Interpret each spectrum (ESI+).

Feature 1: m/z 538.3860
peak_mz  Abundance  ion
104.107  447  C5H14NO+
184.073  1000  C5H15NO4P+
198.089  125  C6H17NO4P+
520.376  113  C27H55NO6P+
538.384  269  C27H57NO7P+ precursor
Call: lysophosphatidylcholine; LPC 19:0; C27H56NO7P; [M+H]+. The spectrum gives chain length, not branching or attachment site. RT 595 s.

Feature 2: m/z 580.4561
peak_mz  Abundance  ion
242.241  148
265.217  111
270.242  1000  C16H32NO2+
271.190  74  C15H27O4+
301.171  172
302.171  434
321.185  73
468.246  139
495.208  61
506.383  224  C30H52NO5+
522.136  97
523.307  319
524.364  380
561.565  243
562.445  741  C34H60NO5+
563.321  118
571.272  80
580.463  412  C34H62NO6+ precursor
Call: The ion is C34H62NO6+. Estimated probability 0.92. RT 711 s.

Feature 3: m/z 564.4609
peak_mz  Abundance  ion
104.107  11  C5H14NO+
270.279  231  C17H36NO+
271.283  26
321.206  76  C19H29O4+
322.210  9
382.259  15  C21H36NO5+
546.453  34  C34H60NO4+
564.462  1000  C34H62NO5+ precursor
Call: Ion C34H62NO5+; neutral C34H61NO5, RDBE 5; structure open. RT 715 s.

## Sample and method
Source: Homo sapiens
Material: plasma
Method: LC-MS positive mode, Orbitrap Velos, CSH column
Extract: modified Folch chloroform/methanol
Project: From prevention to disease perturbations: A multi-omic assessment of exercise and myocardial infarctions
MassIVE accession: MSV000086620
